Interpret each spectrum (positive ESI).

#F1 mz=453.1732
(124.040,2%)
(137.048,1%)
(143.032,1%) = C4H8NaO4+
(180.174,1%)
(185.042,4%) = C6H10NaO5+
(203.053,11%) = C6H12NaO6+
(268.083,1%)
(273.110,1%) = C14H18NaO4+ loss of C6H12O6
(288.705,1%)
(291.120,12%) = C14H20NaO5+ loss of C6H10O5
(409.183,2%) = C19H30NaO8+ loss of CO2
(453.173,100%) = C20H30NaO10+ (precursor)
Likely formula C20H30O10 ([M+Na]+, ion C20H30NaO10+). Eluted at 1.8 min.

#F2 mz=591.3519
(69.034,8%) = C4H5O+
(81.071,16%) = C6H9+
(85.029,25%) = C4H5O2+
(85.065,9%) = C5H9O+
(93.070,8%) = C7H9+
(97.029,8%) = C5H5O2+
(107.086,15%) = C8H11+
(109.101,10%) = C8H13+
(125.096,20%) = C8H13O+
(131.085,7%) = C10H11+
(133.101,12%) = C10H13+
(145.101,9%) = C11H13+
(155.085,7%) = C12H11+
(157.101,10%) = C12H13+
(159.117,10%) = C12H15+
(183.117,7%) = C14H15+
(197.132,7%) = C15H17+
(393.279,9%) = C27H37O2+ loss of C6H14O7
(411.290,8%) = C27H39O3+ loss of C6H12O6
(429.299,43%) = C27H41O4+ loss of C6H10O5
(573.343,24%) = C33H49O8+ loss of H2O
(591.351,100%) = C33H51O9+ (precursor)
The ion is C33H51O9+. Eluted at 1.8 min.

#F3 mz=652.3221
(67.094,5%)
(72.081,7%) = C4H10N+
(76.094,7%)
(103.978,8%)
(112.951,7%)
(123.044,23%) = C7H7O2+
(137.060,22%) = C8H9O2+
(165.054,19%) = C7H7N3O2+•
(222.112,100%) = C12H16NO3+
(236.129,37%) = C13H18NO3+
(293.186,28%) = C16H25N2O3+
(307.201,11%) = C17H27N2O3+
(456.249,22%) = C25H34N3O5+ loss of C10H12O4
(470.264,18%) = C26H36N3O5+ loss of C9H10O4
(471.249,8%) = C26H35N2O6+ loss of C9H11NO3
(652.323,56%) = C35H46N3O9+ (precursor)
Likely formula C35H45N3O9 ([M+H]+, ion C35H46N3O9+). Likely class: Phenols. Eluted at 1.9 min.
Ranked candidates for C35H45N3O9 [M+H]+: COc1cc(CCC(=O)NCCCCN(CCCNC(=O)CCc2ccc(O)c(O)c2)C(=O)CCc2ccc(O)c(O)c2)ccc1O (in silico), p=0.05; O=C(CCc1ccc(O)c(O)c1)NCCCCN(CCCNC(=O)CCc1ccc(O)c(O)c1)C(=O)CCCc1ccc(O)c(O)c1 (in silico), p=0.04; COc1cc(CCC(=O)N(CCCCNC(=O)CCc2ccc(O)c(O)c2)CCCNC(=O)CCc2ccc(O)c(O)c2)ccc1O (in silico), p=0.03; COc1cc(CCC(=O)NCCCN(CCCCNC(=O)CCc2ccc(O)c(O)c2)C(=O)CCc2ccc(O)c(O)c2)ccc1O (in silico), p=0.03; other, p=0.85

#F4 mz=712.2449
(69.034,12%) = C4H5O+
(81.034,19%) = C5H5O+
(85.029,31%) = C4H5O2+
(97.029,16%) = C5H5O2+
(99.045,23%) = C5H7O2+
(103.039,26%) = C4H7O3+
(109.029,64%) = C6H5O2+
(127.039,100%) = C6H7O3+
(137.060,56%) = C8H9O2+
(145.050,11%) = C6H9O4+
(169.050,11%) = C8H9O4+
(181.049,13%) = C9H9O4+
(187.060,20%) = C8H11O5+
(247.081,11%) = C10H15O7+
(299.092,14%) = C17H15O5+
(311.090,5%) = C18H15O5+
(313.108,11%) = C18H17O5+
(317.101,8%) = C17H17O6+
(329.101,12%) = C18H17O6+
(331.103,19%) = C14H19O9+
(347.113,7%) = C18H19O7+
(349.113,6%) = C14H21O10+
Likely formula C32H38O17 ([M+NH4]+, ion C32H42NO17+). Eluted at 1.9 min.

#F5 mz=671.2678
(85.038,4%)
(111.042,4%) = C4H8NaO2+
(189.052,70%) = C9H10NaO3+
(190.060,9%) = C9H11NaO3+•
(429.150,8%) = C21H26NaO8+
(444.175,27%) = C22H29NaO8+•
(504.880,5%)
(671.267,100%) = C33H44NaO13+ (precursor)
Likely formula C33H44O13 ([M+Na]+, ion C33H44NaO13+). Eluted at 2.0 min.

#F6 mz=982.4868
(81.071,8%) = C6H9+
(85.066,20%) = C5H9O+
(91.970,12%)
(93.070,8%) = C7H9+
(95.086,8%) = C7H11+
(101.061,7%) = C5H9O2+
(107.086,8%) = C8H11+
(121.101,7%) = C9H13+
(125.097,8%) = C8H13O+
(133.101,8%) = C10H13+
(135.117,12%) = C10H15+
(139.112,51%) = C9H15O+
(171.117,7%) = C13H15+
(213.165,11%) = C16H21+
(251.179,14%) = C19H23+
(255.174,9%) = C18H23O+
(273.186,10%) = C18H25O2+
(375.267,10%) = C27H35O+
(393.278,22%) = C27H37O2+
(411.290,58%) = C27H39O3+
(429.301,100%) = C27H41O4+
(447.310,15%) = C27H43O5+
Likely formula C45H72O22 ([M+NH4]+, ion C45H76NO22+). Likely class: Steroids and steroid derivatives. Eluted at 2.1 min.

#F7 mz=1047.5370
(81.071,6%) = C6H9+
(83.050,7%) = C5H7O+
(85.029,100%) = C4H5O2+
(97.029,9%) = C5H5O2+
(109.065,11%) = C7H9O+
(109.102,7%) = C8H13+
(115.076,7%) = C6H11O2+
(121.101,6%) = C9H13+
(127.039,11%) = C6H7O3+
(129.055,34%) = C6H9O3+
(133.101,6%) = C10H13+
(147.065,11%) = C6H11O4+
(147.117,7%) = C11H15+
(157.101,9%) = C12H13+
(159.117,6%) = C12H15+
(253.195,28%) = C19H25+
(271.206,22%) = C19H27O+
(397.313,6%) = C27H41O2+
(415.320,23%) = C27H43O3+
(577.371,6%) = C33H53O8+
(723.428,7%) = C39H63O12+
(1047.542,23%) = C51H83O22+ (precursor)
The ion is C51H83O22+. Likely class: Steroids and steroid derivatives. Eluted at 2.1 min.

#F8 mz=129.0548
(55.055,17%) = C4H7+ loss of C2H2O3
(57.035,30%) = C3H5O+ loss of C3H4O2
(69.034,12%) = C4H5O+ loss of C2H4O2
(71.014,5%) = C3H3O2+ loss of C3H6O
(71.050,83%) = C4H7O+ loss of C2H2O2
(83.050,56%) = C5H7O+ loss of CH2O2
(84.045,7%)
(85.029,100%) = C4H5O2+ loss of C2H4O
(86.007,34%)
(91.969,12%)
(95.012,8%) = C5H3O2+ loss of CH6O
(111.045,20%) = C6H7O2+ loss of H2O
(111.969,9%)
(114.067,5%)
(129.055,18%) = C6H9O3+ (precursor)
The ion is C6H9O3+. Eluted at 2.2 min.

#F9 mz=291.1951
(57.034,27%)
(67.055,21%) = C5H7+
(79.055,31%) = C6H7+
(81.070,31%) = C6H9+
(91.055,22%) = C7H7+
(93.070,25%) = C7H9+ loss of C11H18O3
(105.070,27%) = C8H9+ loss of C10H18O3
(107.086,18%) = C8H11+ loss of C10H16O3
(109.065,25%) = C7H9O+ loss of C11H18O2
(111.081,29%) = C7H11O+ loss of C11H16O2
(117.070,17%) = C9H9+ loss of C9H18O3
(119.086,27%) = C9H11+ loss of C9H16O3
(123.080,18%) = C8H11O+ loss of C10H16O2
(131.086,28%) = C10H11+ loss of C8H16O3
(135.081,41%) = C9H11O+ loss of C9H16O2
(145.101,24%) = C11H13+ loss of C7H14O3
(147.080,21%) = C10H11O+ loss of C8H16O2
(151.075,33%) = C9H11O2+ loss of C9H16O
(207.138,26%)
(217.158,21%)
(273.184,47%) = C18H25O2+ loss of H2O
(291.194,100%) = C18H27O3+ (precursor)
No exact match. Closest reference: FA 18:3;O ([M+H-H2O]+ 277.2162), shifted by +13.9793 (+O -H2). That gives C18H27O3+. The scaffold is a hypothesis. Eluted at 3.1 min.

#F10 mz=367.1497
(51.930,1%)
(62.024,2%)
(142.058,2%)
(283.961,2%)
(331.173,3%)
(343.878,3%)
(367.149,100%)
No annotation. Eluted at 3.7 min.

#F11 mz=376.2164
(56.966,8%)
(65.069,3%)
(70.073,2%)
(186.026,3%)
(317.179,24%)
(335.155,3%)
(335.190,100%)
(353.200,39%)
No confident match or formula. Eluted at 4.5 min.

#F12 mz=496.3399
(60.082,4%) = C3H10N+
(86.097,18%) = C5H12N+
(104.107,2%)
(125.000,10%) = C2H6O4P+
(184.073,100%) = C5H15NO4P+
(496.339,9%) = C24H51NO7P+ (precursor)
The ion is C24H51NO7P+. Likely class: Glycerophospholipids. Eluted at 4.6 min.

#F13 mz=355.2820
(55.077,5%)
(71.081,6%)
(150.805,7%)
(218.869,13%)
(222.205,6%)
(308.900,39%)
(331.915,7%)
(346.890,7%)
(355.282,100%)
No confident match or formula. Eluted at 6.0 min.

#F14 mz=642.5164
(57.071,25%) = C4H9+
(69.071,4%) = C5H9+
(71.086,26%) = C5H11+
(73.029,4%)
(73.066,8%) = C4H9O+
(85.102,16%) = C6H13+
(87.045,7%) = C4H7O2+
(89.060,100%) = C4H9O2+
(97.102,4%) = C7H13+
(117.091,5%) = C6H13O2+
(133.086,50%) = C6H13O3+
(177.112,11%) = C8H17O4+
(299.294,6%) = C19H39O2+
(415.254,10%) = C18H39O10+
(495.743,4%)
(502.597,4%)
(566.683,4%)
(625.487,23%) = C33H69O10+ loss of NH3
(642.517,34%) = C33H72NO10+ (precursor)
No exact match. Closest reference: Polidocanol, CCCCCCCCCCCCOCCOCCOCCOCCOCCOCCOCCOCCOCCO ([M+NH4]+ 600.4681), shifted by +42.0470 (+C3H6). Ion C33H72NO10+, neutral C33H68O10. Suggests C3H6 more (longer chain). Treat the relationship as a lead only. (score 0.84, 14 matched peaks). Eluted at 6.3 min.

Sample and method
Source: Solanum tuberosum
Mass spectrometer: Orbitrap
Sample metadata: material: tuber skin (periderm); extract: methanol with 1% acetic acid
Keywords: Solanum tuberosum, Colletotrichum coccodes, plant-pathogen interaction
